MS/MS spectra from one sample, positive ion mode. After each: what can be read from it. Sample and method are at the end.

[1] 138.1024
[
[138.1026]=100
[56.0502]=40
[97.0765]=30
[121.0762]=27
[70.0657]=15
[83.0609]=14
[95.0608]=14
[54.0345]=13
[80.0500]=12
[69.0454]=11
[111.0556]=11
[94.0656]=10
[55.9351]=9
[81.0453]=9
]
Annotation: Composition C7H12N3+; not identified further. tR 1294 s.
Fragment ions: 138.1026 precursor; 121.0762 C7H9N2+ (loss of NH3); 97.0765 C5H9N2+ (loss of C2H3N); 95.0608 C5H7N2+ (loss of C2H5N); 94.0656 C6H8N+ (loss of CH4N2); 83.0609 C4H7N2+ (loss of C3H5N); 81.0453 C4H5N2+ (loss of C3H7N); 80.0500 C5H6N+ (loss of C2H6N2); 70.0657 C4H8N+ (loss of C3H4N2); 69.0454 C3H5N2+ (loss of C4H7N); 56.0502 C3H6N+ (loss of C4H6N2); 54.0345 C3H4N+ (loss of C4H8N2)

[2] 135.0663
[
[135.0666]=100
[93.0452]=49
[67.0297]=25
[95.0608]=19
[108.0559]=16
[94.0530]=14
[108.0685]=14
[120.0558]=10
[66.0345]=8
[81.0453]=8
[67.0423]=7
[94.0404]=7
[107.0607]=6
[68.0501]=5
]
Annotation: Composition C6H7N4+; not identified further. tR 1294 s.
Fragment ions: 135.0666 precursor; 108.0559 C5H6N3+ (loss of HCN); 95.0608 C5H7N2+ (loss of CN2); 94.0530 C5H6N2+•; 94.0404 C4H4N3+ (loss of C2H3N); 93.0452 C5H5N2+ (loss of CH2N2); 81.0453 C4H5N2+ (loss of C2H2N2); 68.0501 C4H6N+ (loss of C2HN3); 67.0297 C3H3N2+ (loss of C3H4N2); 66.0345 C4H4N+ (loss of C2H3N3)

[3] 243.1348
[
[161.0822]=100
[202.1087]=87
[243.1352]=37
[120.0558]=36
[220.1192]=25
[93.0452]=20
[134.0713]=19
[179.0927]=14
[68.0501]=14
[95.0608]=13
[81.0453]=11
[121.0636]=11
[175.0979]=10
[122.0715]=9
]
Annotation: Composition C12H15N6+; not identified further. Another ion of the same compound would help confirm this. tR 1293 s.
Fragment ions: 243.1352 precursor; 202.1087 C10H12N5+ (loss of C2H3N); 175.0979 C9H11N4+ (loss of C3H4N2); 161.0822 C8H9N4+ (loss of C4H6N2); 134.0713 C7H8N3+; 122.0715 C6H8N3+; 121.0636 C6H7N3+•; 120.0558 C6H6N3+; 95.0608 C5H7N2+; 93.0452 C5H5N2+; 81.0453 C4H5N2+; 68.0501 C4H6N+

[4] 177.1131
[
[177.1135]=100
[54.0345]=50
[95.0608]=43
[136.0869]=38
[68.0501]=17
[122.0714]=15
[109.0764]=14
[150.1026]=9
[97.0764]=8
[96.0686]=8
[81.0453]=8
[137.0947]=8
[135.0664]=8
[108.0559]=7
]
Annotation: Composition C9H13N4+; not identified further. tR 1294 s.
Fragment ions: 177.1135 precursor; 150.1026 C8H12N3+ (loss of HCN); 137.0947 C7H11N3+•; 136.0869 C7H10N3+ (loss of C2H3N); 135.0664 C6H7N4+ (loss of C3H6); 122.0714 C6H8N3+ (loss of C3H5N); 109.0764 C6H9N2+ (loss of C3H4N2); 108.0559 C5H6N3+ (loss of C4H7N); 97.0764 C5H9N2+ (loss of C4H4N2); 95.0608 C5H7N2+ (loss of C4H6N2); 81.0453 C4H5N2+ (loss of C5H8N2); 68.0501 C4H6N+; 54.0345 C3H4N+

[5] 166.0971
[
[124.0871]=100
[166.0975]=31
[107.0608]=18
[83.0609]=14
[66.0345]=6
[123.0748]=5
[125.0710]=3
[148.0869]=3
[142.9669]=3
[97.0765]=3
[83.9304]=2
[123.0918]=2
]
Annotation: Ion C8H12N3O+, likely [M+H]+ of C8H11N3O; structure open. tR 1294 s.
Fragment ions: 166.0975 precursor; 124.0871 C6H10N3+ (loss of C2H2O); 107.0608 C6H7N2+ (loss of C2H5NO); 83.0609 C4H7N2+ (loss of C4H5NO); 66.0345 C4H4N+
Candidates for C8H11N3O [M+H]+, with the chance of each: 0.07 N-(2,5-dimethylpyrimidin-4-yl)acetamide, CC(=O)Nc1nc(C)ncc1C (in silico); 0.04 CC(=O)Nc1cnc(C)nc1C (in silico); 0.89 none of these

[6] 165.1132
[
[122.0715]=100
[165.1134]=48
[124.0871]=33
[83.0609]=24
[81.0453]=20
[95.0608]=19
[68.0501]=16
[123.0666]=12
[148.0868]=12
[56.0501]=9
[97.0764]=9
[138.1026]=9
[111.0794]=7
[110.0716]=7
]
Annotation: Composition C8H13N4+; not identified further. tR 1295 s.
Fragment ions: 165.1134 precursor; 148.0868 C8H10N3+ (loss of NH3); 138.1026 C7H12N3+ (loss of HCN); 124.0871 C6H10N3+ (loss of C2H3N); 123.0666 C5H7N4+ (loss of C3H6); 122.0715 C6H8N3+ (loss of C2H5N); 110.0716 C5H8N3+ (loss of C3H5N); 97.0764 C5H9N2+ (loss of C3H4N2); 95.0608 C5H7N2+ (loss of C3H6N2); 83.0609 C4H7N2+ (loss of C4H6N2); 81.0453 C4H5N2+ (loss of C4H8N2); 68.0501 C4H6N+ (loss of C4H7N3); 56.0501 C3H6N+

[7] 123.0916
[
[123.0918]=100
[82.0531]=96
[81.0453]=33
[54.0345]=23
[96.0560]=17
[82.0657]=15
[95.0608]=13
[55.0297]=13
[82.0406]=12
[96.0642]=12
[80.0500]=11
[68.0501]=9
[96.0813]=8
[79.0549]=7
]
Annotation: Composition C7H11N2+; not identified further. tR 1294 s.
Fragment ions: 123.0918 precursor; 96.0813 C6H10N+ (loss of HCN); 95.0608 C5H7N2+ (loss of C2H4); 82.0657 C5H8N+ (loss of C2H3N); 81.0453 C4H5N2+ (loss of C3H6); 80.0500 C5H6N+ (loss of C2H5N); 79.0549 C6H7+ (loss of CH4N2); 68.0501 C4H6N+ (loss of C3H5N); 55.0297 C2H3N2+ (loss of C5H8); 54.0345 C3H4N+ (loss of C4H7N)

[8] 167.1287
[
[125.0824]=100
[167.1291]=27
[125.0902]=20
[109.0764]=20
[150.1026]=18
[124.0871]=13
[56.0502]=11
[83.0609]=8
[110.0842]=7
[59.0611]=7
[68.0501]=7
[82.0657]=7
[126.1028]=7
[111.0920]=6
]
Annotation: Composition C8H15N4+; not identified further. tR 1294 s.
Fragment ions: 167.1291 precursor; 150.1026 C8H12N3+ (loss of NH3); 126.1028 C6H12N3+ (loss of C2H3N); 125.0824 C5H9N4+ (loss of C3H6); 124.0871 C6H10N3+ (loss of C2H5N); 111.0920 C6H11N2+ (loss of C2H4N2); 109.0764 C6H9N2+ (loss of C2H6N2); 83.0609 C4H7N2+ (loss of C4H8N2); 82.0657 C5H8N+ (loss of C3H7N3); 68.0501 C4H6N+ (loss of C4H9N3); 59.0611 C2H7N2+; 56.0502 C3H6N+

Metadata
Sample origin: Arabidopsis thaliana
Acquired on: Q Exactive
Run details: genotype: wild type (Col); method: C18 reverse phase, positive ESI, Q Exactive; extract: methanol-water (1:1); setting: far-red enriched light; material: leaves; time: 6 h after wounding; treatment: wounding
Data set: Athaliana WT mutant 0-6h positive mode
